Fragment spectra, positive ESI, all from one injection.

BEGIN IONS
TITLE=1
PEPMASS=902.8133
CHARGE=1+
95.0852 12 C7H11+
97.1009 7 C7H13+
109.1010 9 C8H13+
111.1167 5 C8H15+
121.1010 9 C9H13+
123.1166 4 C9H15+
135.1167 10 C10H15+
149.1324 5 C11H17+
247.2417 7 C18H31+
265.2523 21 C18H33O+
266.2557 8
339.2894 6 C21H39O3+
603.5343 74 C39H71O4+
604.5381 100
END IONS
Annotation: [M+NH4]+ of TG 54:3, C57H104O6 (rule-based lipid annotation). Only the total of carbons and double bonds is known. It comes off at 28.0 min.

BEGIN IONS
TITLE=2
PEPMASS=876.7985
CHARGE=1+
95.0852 8 C7H11+
97.1009 5 C7H13+
109.1010 6 C8H13+
121.1011 5 C9H13+
123.1164 4 C9H15+
135.1166 6 C10H15+
239.2367 4 C16H31O+
247.2409 5 C18H31+
265.2522 16 C18H33O+
577.5183 100 C37H69O4+
603.5344 51 C39H71O4+
END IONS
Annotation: Lipid: TG 52:2 (C55H102O6, [M+NH4]+). It comes off at 28.0 min.

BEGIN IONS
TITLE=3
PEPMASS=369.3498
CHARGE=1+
95.0852 5 C7H11+
97.1009 2 C7H13+
107.0852 1 C8H11+
109.1009 6 C8H13+
111.1166 2 C8H15+
119.0854 1 C9H11+
121.1010 3 C9H13+
123.1166 4 C9H15+
133.1011 2 C10H13+
135.1167 9 C10H15+
137.1324 2 C10H17+
147.1167 14 C11H15+
149.1323 6 C11H17+
151.1482 1 C11H19+
161.1323 13 C12H17+
163.1479 3 C12H19+
165.1636 2 C12H21+
175.1479 6 C13H19+ (C14H26 lost)
189.1637 5 C14H21+ (C13H24 lost)
201.1635 3 C15H21+ (C12H24 lost)
203.1792 4 C15H23+ (C12H22 lost)
205.1946 2 C15H25+ (C12H20 lost)
215.1790 5 C16H23+ (C11H22 lost)
217.1946 2 C16H25+ (C11H20 lost)
219.2105 2 C16H27+ (C11H18 lost)
229.1949 3 C17H25+ (C10H20 lost)
233.2263 4 C17H29+ (C10H16 lost)
243.2103 7 C18H27+ (C9H18 lost)
245.2261 2 C18H29+ (C9H16 lost)
247.2420 3 C18H31+ (C9H14 lost)
257.2262 4 C19H29+ (C8H16 lost)
259.2419 6 C19H31+ (C8H14 lost)
261.2567 1 C19H33+ (C8H12 lost)
273.2576 4 C20H33+ (C7H12 lost)
287.2731 4 C21H35+ (C6H10 lost)
369.3513 100 precursor
END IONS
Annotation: Composition C27H45+; not identified further. Likely class: Steroids and steroid derivatives. It comes off at 28.0 min.

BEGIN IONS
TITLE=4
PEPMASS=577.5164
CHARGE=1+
93.0695 4 C7H9+
95.0852 35 C7H11+
97.1009 16 C7H13+
107.0853 4 C8H11+
109.1010 26 C8H13+
111.1167 8 C8H15+
121.1011 14 C9H13+
123.1167 14 C9H15+
125.1325 2 C9H17+
135.1168 15 C10H15+
137.1324 6 C10H17+
139.1116 2 C9H15O+
149.1324 8 C11H17+
151.1481 5 C11H19+
153.1274 2 C10H17O+
163.1481 3 C12H19+
165.1637 4 C12H21+
221.2263 3 C16H29+
239.2368 12 C16H31O+
247.2420 8 C18H31+
265.2524 19 C18H33O+
577.5185 100 precursor
END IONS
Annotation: Composition C37H69O4+; not identified further. Likely class: Glycerolipids. It comes off at 28.0 min.

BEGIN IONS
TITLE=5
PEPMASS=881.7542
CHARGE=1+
95.0852 1 C7H11+
109.1009 1 C8H13+
239.2366 1 C16H31O+
265.2523 2 C18H33O+
577.5182 15 C37H69O4+
581.5327 1
599.5003 15 C37H68NaO4+
603.5344 9 C39H71O4+
625.5162 11 C39H70NaO4+
881.7552 100 precursor
END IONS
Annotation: Likely formula C55H102O6 ([M+Na]+, ion C55H102NaO6+). Likely class: Glycerolipids. It comes off at 28.1 min.

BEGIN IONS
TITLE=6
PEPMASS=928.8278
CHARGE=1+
93.0695 6 C7H9+
95.0853 21 C7H11+
97.1009 8 C7H13+
107.0854 5 C8H11+
109.1010 15 C8H13+
111.1167 5 C8H15+
121.1011 13 C9H13+
123.1166 10 C9H15+
135.1168 14 C10H15+
137.1324 6 C10H17+
149.1324 8 C11H17+
163.1481 4 C12H19+
247.2419 6 C18H31+
263.2369 9 C18H31O+
265.2525 18 C18H33O+
291.2687 4 C20H35O+
293.2837 9 C20H37O+
339.2894 6 C21H39O3+
601.5193 59 C39H69O4+
603.5345 31 C39H71O4+
627.5358 4 C41H71O4+
629.5505 100 C41H73O4+
631.5658 64 C41H75O4+
END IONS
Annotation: [M+NH4]+ of TG 56:4, C59H106O6 (rule-based lipid annotation). It comes off at 28.1 min.

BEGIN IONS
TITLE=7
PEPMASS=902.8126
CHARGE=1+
601.5728 26
603.5350 100 C39H71O4+
605.5426 17
885.7711 21
END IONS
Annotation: triacylglycerol; TG 54:3; C57H104O6; [M+NH4]+. Only the total of carbons and double bonds is known. It comes off at 28.1 min.

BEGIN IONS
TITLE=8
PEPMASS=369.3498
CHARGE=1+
95.0852 5 C7H11+
97.1008 2 C7H13+
109.1009 6 C8H13+
111.1167 2 C8H15+
119.0852 1 C9H11+
121.1011 3 C9H13+
123.1166 3 C9H15+
133.1011 2 C10H13+
135.1167 10 C10H15+
137.1324 2 C10H17+
147.1167 14 C11H15+
149.1323 6 C11H17+
151.1481 2 C11H19+
161.1323 13 C12H17+
163.1480 3 C12H19+
165.1636 1 C12H21+
175.1480 6 C13H19+ (C14H26 lost)
179.1791 2 C13H23+ (C14H22 lost)
189.1637 5 C14H21+ (C13H24 lost)
193.1951 2 C14H25+ (C13H20 lost)
201.1638 2 C15H21+ (C12H24 lost)
203.1793 5 C15H23+ (C12H22 lost)
205.1950 2 C15H25+ (C12H20 lost)
215.1792 5 C16H23+ (C11H22 lost)
217.1951 2 C16H25+ (C11H20 lost)
219.2105 2 C16H27+ (C11H18 lost)
229.1947 3 C17H25+ (C10H20 lost)
233.2263 4 C17H29+ (C10H16 lost)
243.2105 6 C18H27+ (C9H18 lost)
245.2262 2 C18H29+ (C9H16 lost)
247.2418 3 C18H31+ (C9H14 lost)
257.2260 5 C19H29+ (C8H16 lost)
259.2418 6 C19H31+ (C8H14 lost)
273.2575 3 C20H33+ (C7H12 lost)
287.2726 4 C21H35+ (C6H10 lost)
369.3513 100 precursor
END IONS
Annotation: Composition C27H45+; not identified further. Likely class: Steroids and steroid derivatives. It comes off at 28.2 min.

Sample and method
Source: Homo sapiens
MS platform: LTQ Velos ETD
Method: LC-MS/MS lipidomics, positive mode
Material: blood plasma
Clinical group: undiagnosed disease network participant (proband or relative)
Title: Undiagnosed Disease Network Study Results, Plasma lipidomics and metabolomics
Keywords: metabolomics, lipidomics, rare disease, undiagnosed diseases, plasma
